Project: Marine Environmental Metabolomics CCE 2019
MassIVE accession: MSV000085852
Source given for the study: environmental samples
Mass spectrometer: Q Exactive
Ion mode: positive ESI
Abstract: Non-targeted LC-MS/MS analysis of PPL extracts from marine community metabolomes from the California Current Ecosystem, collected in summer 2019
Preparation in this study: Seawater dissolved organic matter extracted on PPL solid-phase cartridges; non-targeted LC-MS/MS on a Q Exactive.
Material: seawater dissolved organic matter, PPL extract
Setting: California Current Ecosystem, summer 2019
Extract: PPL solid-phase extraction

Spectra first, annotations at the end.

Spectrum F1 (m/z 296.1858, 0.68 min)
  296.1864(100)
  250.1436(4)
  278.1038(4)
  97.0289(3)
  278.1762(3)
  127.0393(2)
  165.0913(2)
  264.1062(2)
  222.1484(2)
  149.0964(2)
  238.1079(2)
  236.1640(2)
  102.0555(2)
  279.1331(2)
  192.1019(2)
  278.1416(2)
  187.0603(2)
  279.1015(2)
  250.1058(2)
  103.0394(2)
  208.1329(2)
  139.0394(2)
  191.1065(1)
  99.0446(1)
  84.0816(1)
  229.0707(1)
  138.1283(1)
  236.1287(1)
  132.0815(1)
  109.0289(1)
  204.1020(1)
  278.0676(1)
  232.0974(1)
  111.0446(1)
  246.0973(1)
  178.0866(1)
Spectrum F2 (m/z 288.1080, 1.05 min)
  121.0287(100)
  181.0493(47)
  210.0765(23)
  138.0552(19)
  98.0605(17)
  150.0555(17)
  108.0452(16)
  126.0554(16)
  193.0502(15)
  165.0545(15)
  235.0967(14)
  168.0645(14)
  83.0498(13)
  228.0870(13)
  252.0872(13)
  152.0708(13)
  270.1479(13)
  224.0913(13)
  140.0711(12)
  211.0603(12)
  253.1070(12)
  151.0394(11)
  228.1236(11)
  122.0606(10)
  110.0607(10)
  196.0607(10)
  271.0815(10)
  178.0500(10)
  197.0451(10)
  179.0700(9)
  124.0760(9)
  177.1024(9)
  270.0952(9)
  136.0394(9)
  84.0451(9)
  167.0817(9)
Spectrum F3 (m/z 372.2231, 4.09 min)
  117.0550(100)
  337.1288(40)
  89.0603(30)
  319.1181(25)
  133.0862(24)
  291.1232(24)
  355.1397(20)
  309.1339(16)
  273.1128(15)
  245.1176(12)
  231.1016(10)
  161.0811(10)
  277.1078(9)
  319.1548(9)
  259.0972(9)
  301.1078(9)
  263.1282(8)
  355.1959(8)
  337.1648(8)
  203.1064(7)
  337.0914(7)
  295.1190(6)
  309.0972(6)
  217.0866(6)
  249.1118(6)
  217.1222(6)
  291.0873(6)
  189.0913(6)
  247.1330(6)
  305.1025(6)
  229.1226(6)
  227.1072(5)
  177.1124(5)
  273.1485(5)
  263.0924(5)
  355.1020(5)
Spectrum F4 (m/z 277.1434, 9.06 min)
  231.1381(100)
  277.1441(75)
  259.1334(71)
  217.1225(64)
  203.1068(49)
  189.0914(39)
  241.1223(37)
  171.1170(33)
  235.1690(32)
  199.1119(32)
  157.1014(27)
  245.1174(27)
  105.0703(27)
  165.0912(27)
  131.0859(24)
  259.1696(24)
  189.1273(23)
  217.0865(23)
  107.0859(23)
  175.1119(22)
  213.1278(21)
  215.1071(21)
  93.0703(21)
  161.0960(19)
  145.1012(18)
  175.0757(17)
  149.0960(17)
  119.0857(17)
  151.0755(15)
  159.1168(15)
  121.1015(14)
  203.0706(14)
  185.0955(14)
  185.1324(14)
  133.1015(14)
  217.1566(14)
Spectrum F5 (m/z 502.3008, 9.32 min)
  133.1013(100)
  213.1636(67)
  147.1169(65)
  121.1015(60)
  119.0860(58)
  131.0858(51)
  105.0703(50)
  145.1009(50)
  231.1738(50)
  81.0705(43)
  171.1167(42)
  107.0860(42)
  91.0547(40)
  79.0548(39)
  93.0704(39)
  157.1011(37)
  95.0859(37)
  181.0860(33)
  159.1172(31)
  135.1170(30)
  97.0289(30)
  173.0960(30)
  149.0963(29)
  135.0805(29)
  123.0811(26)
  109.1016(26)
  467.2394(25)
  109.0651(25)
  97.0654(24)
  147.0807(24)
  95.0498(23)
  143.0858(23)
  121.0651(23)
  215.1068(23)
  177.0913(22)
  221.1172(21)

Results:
F1 (296.1858): Ion formula C16H26NO4+; adduct and structure open.
Annotated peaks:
84.0816 C5H10N+
97.0289 C5H5O2+
99.0446 C5H7O2+
102.0555 C4H8NO2+
103.0394 C4H7O3+
109.0289 C6H5O2+
111.0446 C6H7O2+
127.0393 C6H7O3+
132.0815 C9H10N+
138.1283 C9H16N+
139.0394 C7H7O3+
149.0964 C10H13O+
165.0913 C10H13O2+
178.0866 C10H12NO2+
191.1065 C12H15O2+
192.1019 C11H14NO2+
208.1329 C12H18NO2+ loss of C4H8O2
236.1287 C13H18NO3+ loss of C3H8O
238.1079 C12H16NO4+ loss of C4H10
250.1436 C14H20NO3+ loss of C2H6O
278.1762 C16H24NO3+ loss of H2O
296.1864 precursor
F2 (288.1080): Ion formula C12H18NO7+; adduct and structure open. (p = 1.00).
Annotated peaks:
83.0498 C5H7O+
84.0451 C4H6NO+
98.0605 C5H8NO+
108.0452 C6H6NO+
110.0607 C6H8NO+
121.0287 C7H5O2+
122.0606 C7H8NO+
124.0760 C7H10NO+
126.0554 C6H8NO2+
136.0394 C7H6NO2+
138.0552 C7H8NO2+
140.0711 C7H10NO2+
150.0555 C8H8NO2+
151.0394 C8H7O3+
152.0708 C8H10NO2+
165.0545 C9H9O3+
178.0500 C9H8NO3+
179.0700 C10H11O3+
181.0493 C9H9O4+
193.0502 C10H9O4+ loss of C2H9NO3
196.0607 C9H10NO4+ loss of C3H8O3
197.0451 C9H9O5+ loss of C3H9NO2
210.0765 C10H12NO4+ loss of C2H6O3
211.0603 C10H11O5+ loss of C2H7NO2
228.0870 C10H14NO5+ loss of C2H4O2
252.0872 C12H14NO5+ loss of 2 H2O
271.0815 C12H15O7+ loss of NH3
F3 (372.2231): C15H34NO9+; most likely C15H30O9 as [M+NH4]+. No structure assigned. Likely class: Carboxylic acids and derivatives. (p = 0.98).
Annotated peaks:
89.0603 C4H9O2+
117.0550 C5H9O3+
133.0862 C6H13O3+
161.0811 C7H13O4+
177.1124 C8H17O4+
189.0913 C12H13O2+
203.1064 C13H15O2+
Possible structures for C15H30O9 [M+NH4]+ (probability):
COC(=O)COCCOCCOCCOCCOCCOCCO (0.11)
none of these (0.89)
F4 (277.1434): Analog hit: Psilostachyin B | C=C1C(=O)OC2C1CCC(C)=C1CCC(=O)OC12C | [M+H]+ | delta +14.0157 | +CH2. So [M+H]+ of C16H20O4. The formula is firmer than the structure.
Annotated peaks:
93.0703 C7H9+
105.0703 C8H9+
107.0859 C8H11+
119.0857 C9H11+
121.1015 C9H13+
131.0859 C10H11+
133.1015 C10H13+
145.1012 C11H13+
157.1014 C12H13+
159.1168 C12H15+
161.0960 C11H13O+
171.1170 C13H15+
175.0757 C11H11O2+
175.1119 C12H15O+
185.1324 C14H17+ loss of C2H4O4
189.0914 C12H13O2+ loss of C4H8O2
189.1273 C13H17O+ loss of C3H4O3
199.1119 C14H15O+ loss of C2H6O3
203.0706 C12H11O3+ loss of C4H10O
203.1068 C13H15O2+ loss of C3H6O2
213.1278 C15H17O+ loss of CH2O2 + H2O
215.1071 C14H15O2+ loss of C2H6O2
217.0865 C13H13O3+ loss of C3H8O
217.1225 C14H17O2+ loss of C2H4O2
231.1381 C15H19O2+ loss of CH2O2
241.1223 C16H17O2+ loss of 2 H2O
245.1174 C15H17O3+ loss of CH4O
259.1334 C16H19O3+ loss of H2O
277.1441 precursor
F5 (502.3008): C25H44NO9+; most likely C25H40O9 as [M+NH4]+. No structure assigned.
Annotated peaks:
79.0548 C6H7+
81.0705 C6H9+
91.0547 C7H7+
93.0704 C7H9+
95.0498 C6H7O+
95.0859 C7H11+
97.0289 C5H5O2+
97.0654 C6H9O+
105.0703 C8H9+
107.0860 C8H11+
109.0651 C7H9O+
109.1016 C8H13+
119.0860 C9H11+
121.0651 C8H9O+
121.1015 C9H13+
123.0811 C8H11O+
131.0858 C10H11+
133.1013 C10H13+
135.0805 C9H11O+
135.1170 C10H15+
143.0858 C11H11+
145.1009 C11H13+
147.0807 C10H11O+
147.1169 C11H15+
149.0963 C10H13O+
157.1011 C12H13+
159.1172 C12H15+
171.1167 C13H15+
173.0960 C12H13O+
177.0913 C11H13O2+
181.0860 C10H13O3+
213.1636 C16H21+
215.1068 C14H15O2+
221.1172 C13H17O3+
